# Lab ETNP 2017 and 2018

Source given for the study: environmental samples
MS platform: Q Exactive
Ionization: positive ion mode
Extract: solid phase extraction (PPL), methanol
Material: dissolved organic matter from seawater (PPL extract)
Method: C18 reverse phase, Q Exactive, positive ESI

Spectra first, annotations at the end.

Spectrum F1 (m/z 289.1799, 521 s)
strong (>30%): 229.1587 [C16H21O+ (loss of C2H4O2)] 256.9638 271.1696 [C18H23O2+ (loss of H2O)] 289.1802 [precursor]
medium (5-30%): 90.9767 145.1013 [C11H13+] 159.1172 [C12H15+] 171.1169 [C13H15+] 173.1325 [C13H17+] 183.1168 [C14H15+] 187.1115 [C13H15O+] 243.1385 [C16H19O2+ (loss of C2H6O)] 243.1750 [C17H23O+ (loss of CH2O2)] 271.1334
Spectrum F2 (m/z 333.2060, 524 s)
strong (>30%): 107.0855 [C8H11+] 119.0853 [C9H11+] 145.1011 [C11H13+] 157.1017 [C12H13+] 159.1171 [C12H15+] 171.1168 [C13H15+] 185.1330 [C14H17+] 231.1380 [C15H19O2+] 273.1849 [C18H25O2+ (loss of C2H4O2)] 287.1646 [C18H23O3+ (loss of C2H6O)] 287.2005 [C19H27O2+ (loss of CH2O2)] 315.1593 315.1958 [C20H27O3+ (loss of H2O)] 333.2055 [precursor]
Spectrum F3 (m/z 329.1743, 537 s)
strong (>30%): 329.1735 [precursor]
medium (5-30%): 95.0855 [C7H11+] 119.0858 [C9H11+] 145.1013 [C11H13+] 157.1015 [C12H13+] 171.1170 [C13H15+] 183.1170 [C14H15+] 185.0969 [C13H13O+] 199.1125 [C14H15O+] 241.1221 [C16H17O2+ (loss of C4H8O2)] 255.1383 [C17H19O2+ (loss of C3H6O2)] 269.1552 283.1701 [C19H23O2+ (loss of CH2O2)] 311.1641 [C20H23O3+ (loss of H2O)]
Spectrum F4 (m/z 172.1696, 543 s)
strong (>30%): 172.1697 [precursor]
medium (5-30%): 88.0758 [C4H10NO+ (loss of C6H12)] 102.0915 [C5H12NO+ (loss of C5H10)]
weak (<5%): 85.1014 [C6H13+ (loss of C4H9NO)] 101.1156 109.1011 [C8H13+ (loss of C2H9NO)] 112.0757 116.1070 [C6H14NO+ (loss of C4H8)] 125.9613 130.0100 130.9663 139.0155 148.9771
Spectrum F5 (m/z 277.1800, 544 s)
strong (>30%): 235.1696 [C15H23O2+ (loss of C2H2O)] 277.1802 [precursor]
medium (5-30%): 157.1015 [C12H13+] 171.1171 [C13H15+] 175.1115 [C12H15O+] 179.1073 [C11H15O2+ (loss of C6H10O)] 185.1329 [C14H17+ (loss of C3H8O3)] 189.0907 [C12H13O2+ (loss of C5H12O)] 189.1272 [C13H17O+ (loss of C4H8O2)] 203.1069 [C13H15O2+ (loss of C4H10O)] 217.1223 [C14H17O2+ (loss of C3H8O)] 231.1384 [C15H19O2+ (loss of C2H6O)] 259.1326 259.1706
Spectrum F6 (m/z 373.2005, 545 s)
strong (>30%): 373.1997 [precursor]
medium (5-30%): 105.0701 [C8H9+] 107.0856 [C8H11+] 119.0858 [C9H11+] 121.0647 [C8H9O+] 121.1014 [C9H13+] 131.0855 [C10H11+] 147.0802 [C10H11O+] 157.1014 [C12H13+] 295.1686 [C20H23O2+ (loss of C2H6O3)] 299.9031 327.1953 [C21H27O3+ (loss of CH2O2)] 355.1914 [C22H27O4+ (loss of H2O)] 355.2286
Spectrum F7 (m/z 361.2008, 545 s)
strong (>30%): 343.1903 [C21H27O4+ (loss of H2O)] 361.2001 [precursor]
medium (5-30%): 81.0701 [C6H9+] 107.0856 [C8H11+] 109.1014 [C8H13+] 119.0856 [C9H11+] 131.0855 [C10H11+] 145.1013 [C11H13+] 171.1169 [C13H15+] 269.1534 [C18H21O2+ (loss of C3H8O3)] 283.1691 [C19H23O2+ (loss of C2H6O3)] 297.1858 [C20H25O2+ (loss of CH2O2 + H2O)] 315.1956 [C20H27O3+ (loss of CH2O2)] 329.1744 [C20H25O4+ (loss of CH4O)]
Spectrum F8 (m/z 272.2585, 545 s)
strong (>30%): 254.2480 [C16H32NO+ (loss of H2O)] 272.2587 [precursor]
medium (5-30%): 86.0601 [C4H8NO+] 100.0757 [C5H10NO+]
weak (<5%): 104.0707 [C4H10NO2+]
Spectrum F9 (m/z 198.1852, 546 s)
strong (>30%): 81.0701 [C6H9+] 83.0856 [C6H11+] 91.0543 [C7H7+] 97.1012 [C7H13+] 163.1481 [C12H19+ (loss of H2O + NH3)] 181.1588 [C12H21O+ (loss of NH3)] 198.1853 [precursor]
medium (5-30%): 97.0648 [C6H9O+] 100.0757 [C5H10NO+ (loss of C7H14)] 107.0855 [C8H11+ (loss of C4H13NO)] 111.0804 [C7H11O+ (loss of C5H13N)] 114.0914 [C6H12NO+ (loss of C6H12)] 115.9643 121.1012 [C9H13+ (loss of C3H11NO)]
Spectrum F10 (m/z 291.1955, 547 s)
strong (>30%): 273.1851 [C18H25O2+ (loss of H2O)] 291.1959 [precursor]
medium (5-30%): 119.0856 [C9H11+] 133.1014 [C10H13+] 171.1169 [C13H15+] 175.1118 [C12H15O+] 185.1326 [C14H17+] 203.1434 [C14H19O+ (loss of C4H8O2)] 213.1638 [C16H21+ (loss of C2H6O3)] 229.1594 [C16H21O+ (loss of C2H6O2)] 231.1381 [C15H19O2+ (loss of C3H8O)] 231.1747 [C16H23O+ (loss of C2H4O2)] 245.1549 255.1744 [C18H23O+ (loss of 2 H2O)]
Spectrum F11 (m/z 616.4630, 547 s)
strong (>30%): 117.0911 [C6H13O2+] 175.1331 [C9H19O3+]
medium (5-30%): 101.0962 [C6H13O+] 115.0755 [C6H11O2+] 233.1752 [C12H25O4+] 280.1895 359.1826
weak (<5%): 411.4458
Spectrum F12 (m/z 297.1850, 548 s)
strong (>30%): 247.1695 [C16H23O2+ (loss of C4H2)] 297.1853 [precursor]
medium (5-30%): 119.0856 [C9H11+] 145.1012 [C11H13+] 159.1169 [C12H15+] 191.1068 [C12H15O2+] 201.1635 [C15H21+ (loss of C5H4O2)] 205.1229 [C13H17O2+ (loss of C7H8)] 205.1591 [C14H21O+ (loss of C6H4O)] 219.1746 232.9281 250.9392 251.1798 [C19H23+ (loss of CH2O2)] 279.1982
Spectrum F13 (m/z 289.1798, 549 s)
strong (>30%): 271.1696 [C18H23O2+ (loss of H2O)] 289.1803 [precursor]
medium (5-30%): 90.9767 119.0859 [C9H11+] 145.1018 [C11H13+] 159.1171 [C12H15+] 161.0956 [C11H13O+] 171.1172 [C13H15+] 173.0963 [C12H13O+] 187.1125 [C13H15O+] 211.1483 [C16H19+ (loss of C2H6O3)] 229.1584 [C16H21O+ (loss of C2H4O2)] 243.1388 [C16H19O2+ (loss of C2H6O)] 243.1745 [C17H23O+ (loss of CH2O2)]
Spectrum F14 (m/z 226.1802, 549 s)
strong (>30%): 163.1482 [C12H19+ (loss of CH5NO2)] 180.1748 [C12H22N+ (loss of CH2O2)] 226.1803 [precursor]
medium (5-30%): 81.0701 [C6H9+] 83.0857 [C6H11+] 91.0543 [C7H7+] 93.0700 [C7H9+] 95.0856 [C7H11+] 97.1012 [C7H13+] 107.0856 [C8H11+] 121.1012 [C9H13+] 124.1121 [C8H14N+] 173.1325 [C13H17+ (loss of 2 H2O + NH3)] 181.1588 [C12H21O+ (loss of CH3NO)]
Spectrum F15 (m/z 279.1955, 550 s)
strong (>30%): 219.0573 247.1695 [C16H23O2+ (loss of CH4O)]
medium (5-30%): 131.0858 [C10H11+] 145.1013 [C11H13+] 149.0236 159.1171 [C12H15+] 173.1328 [C13H17+] 191.1067 [C12H15O2+ (loss of C5H12O)] 201.1640 [C15H21+ (loss of C2H6O3)] 205.1228 [C13H17O2+ (loss of C4H10O)] 205.1587 [C14H21O+ (loss of C3H6O2)] 219.1378 [C14H19O2+ (loss of C3H8O)] 261.1485 279.1958 [precursor]
Spectrum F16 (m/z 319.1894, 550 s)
strong (>30%): 319.1884 [precursor]
medium (5-30%): 107.0856 [C8H11+] 119.0855 [C9H11+] 147.1171 [C11H15+] 157.1009 [C12H13+] 159.1168 [C12H15+] 171.1169 [C13H15+] 227.1426 [C16H19O+ (loss of C3H8O3)] 255.1753 [C18H23O+ (loss of CH2O2 + H2O)] 259.1693 [C17H23O2+ (loss of C2H4O2)] 273.1485 [C17H21O3+ (loss of C2H6O)] 273.1846 [C18H25O2+ (loss of CH2O2)] 283.1693 [C19H23O2+ (loss of 2 H2O)] 301.1799 [C19H25O3+ (loss of H2O)]
Spectrum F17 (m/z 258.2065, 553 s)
strong (>30%): 226.1802 [C13H24NO2+ (loss of CH4O)]
medium (5-30%): 81.0700 [C6H9+] 83.0856 [C6H11+] 95.0855 [C7H11+] 97.1012 [C7H13+] 107.0855 [C8H11+] 121.1012 [C9H13+] 163.1481 [C12H19+ (loss of C2H9NO3)] 173.1325 [C13H17+ (loss of CH11NO3)] 180.1747 [C12H22N+ (loss of C2H6O3)] 181.1586 [C12H21O+ (loss of C2H7NO2)] 208.1696 [C13H22NO+ (loss of CH6O2)]
weak (<5%): 93.0699 [C7H9+] 198.1852 [C12H24NO+ (loss of C2H4O2)]
Spectrum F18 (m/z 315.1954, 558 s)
strong (>30%): 297.1850 [C20H25O2+ (loss of H2O)] 315.1952 [precursor]
medium (5-30%): 109.1013 [C8H13+] 119.0857 [C9H11+] 145.1017 [C11H13+] 157.1015 [C12H13+] 171.1164 [C13H15+] 185.1329 [C14H17+] 213.1275 [C15H17O+] 241.1223 [C16H17O2+ (loss of C4H10O)] 255.1738 [C18H23O+ (loss of C2H4O2)] 269.1567 269.1893 [C19H25O+ (loss of CH2O2)] 297.1493
Spectrum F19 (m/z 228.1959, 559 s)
strong (>30%): 81.0701 [C6H9+] 83.0857 [C6H11+] 95.0856 [C7H11+] 109.1013 [C8H13+] 175.1482 [C13H19+ (loss of 2 H2O + NH3)]
medium (5-30%): 93.0699 [C7H9+] 97.1012 [C7H13+] 111.0805 [C7H11O+] 119.0856 [C9H11+] 133.1012 [C10H13+ (loss of C3H13NO2)] 147.1169 [C11H15+ (loss of C2H11NO2)] 151.1482 [C11H19+ (loss of C2H7NO2)] 193.1588 [C13H21O+ (loss of H2O + NH3)] 228.1961 [precursor]
Spectrum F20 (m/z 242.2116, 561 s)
strong (>30%): 210.1855 [C13H24NO+ (loss of CH4O)] 242.2117 [precursor]
medium (5-30%): 81.0701 [C6H9+] 83.0857 [C6H11+] 93.0700 [C7H9+] 95.0856 [C7H11+] 97.1012 [C7H13+] 107.0856 [C8H11+] 109.1013 [C8H13+] 119.0858 [C9H11+] 133.1013 [C10H13+] 147.1169 [C11H15+ (loss of C3H13NO2)] 175.1482 [C13H19+ (loss of CH9NO2)] 225.1852 [C14H25O2+ (loss of NH3)]

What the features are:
F1 (289.1799): Composition C18H25O3+; not identified further.
Candidates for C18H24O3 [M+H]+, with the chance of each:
Hynapene B, CC1=C(C=CC=CC(=O)O)C2C(C)CC(C)CC2CC1=O (6%)
CC(=O)C=CC=C(C)C=CC1=C(C)C(=O)C(O)CC1(C)C (4%)
something else (90%)
F2 (333.2060): Composition C20H29O4+; not identified further.
F3 (329.1743): Composition C20H25O4+; not identified further.
F4 (172.1696): Likely formula C10H21NO ([M+H]+, ion C10H22NO+). Confidence 0.96.
Candidates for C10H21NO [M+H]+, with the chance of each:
Decanamide, CCCCCCCCCC(N)=O (12%)
N,N-Dimethyloctanamide, CCCCCCCC(=O)N(C)C (7%)
something else (81%)
F5 (277.1800): Composition C17H25O3+; not identified further. Confidence 0.99.
F6 (373.2005): Composition C22H29O5+; not identified further. Confidence 1.00.
F7 (361.2008): Composition C21H29O5+; not identified further. Confidence 0.99.
F8 (272.2585): Likely formula C16H33NO2 ([M+H]+, ion C16H34NO2+).
Candidates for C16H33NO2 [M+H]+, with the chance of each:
CCCCCCCCCCCCN1CCOC(O)C1 (in silico) (11%)
something else (89%)
F9 (198.1852): Composition C12H24NO+; not identified further. Confidence 1.00.
F10 (291.1955): Likely formula C18H26O3 ([M+H]+, ion C18H27O3+).
F11 (616.4630): PPG (10), CC(O)COC(C)COC(C)COC(C)COC(C)COC(C)COC(C)COC(C)COC(C)COC(C)CO or a close isomer (C30H62O11, [M+NH4]+). Likely class: Organooxygen compounds. Confidence 0.92.
Candidates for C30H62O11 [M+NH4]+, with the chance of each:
PPG (10), CC(O)COC(C)COC(C)COC(C)COC(C)COC(C)COC(C)COC(C)COC(C)COC(C)CO (47%)
CC(O)COC(C)COC(C)COC(C)COC(C)COCC(C)OCC(C)OCC(C)OCC(C)OCC(C)O (10%)
something else (43%)
F12 (297.1850): Composition C20H25O2+; not identified further.
F13 (289.1798): Composition C18H25O3+; not identified further. Confidence 0.98.
Candidates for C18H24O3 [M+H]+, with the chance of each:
CC(=O)C=CC=C(C)C=CC1=C(C)C(=O)C(O)CC1(C)C (15%)
Hynapene B, CC1=C(C=CC=CC(=O)O)C2C(C)CC(C)CC2CC1=O (3%)
something else (82%)
F14 (226.1802): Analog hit: Brassylic acid | O=C(O)CCCCCCCCCCCC(=O)O | [M+H-H2O]+ | delta -0.9840 | +HN -O. Ion formula C13H24NO2+. Probably O replaced by NH (such as acid to amide); the site is not known. The link is tentative. May be an in-source fragment of F17.
F15 (279.1955): Composition C17H27O3+; not identified further.
F16 (319.1894): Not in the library, but it fragments like parthenolide (C=C1C(=O)OC2C1CCC(C)=CCCC1(C)OC21) offset by +70.0419 = +C4H6O. Likely C19H26O4, observed as [M+H]+. The link is tentative.
F17 (258.2065): Composition C14H28NO3+; not identified further.
F18 (315.1954): Composition C20H27O3+; not identified further.
F19 (228.1959): Composition C13H26NO2+; not identified further. Likely class: Fatty Acyls. Confidence 1.00.
F20 (242.2116): Composition C14H28NO2+; not identified further.
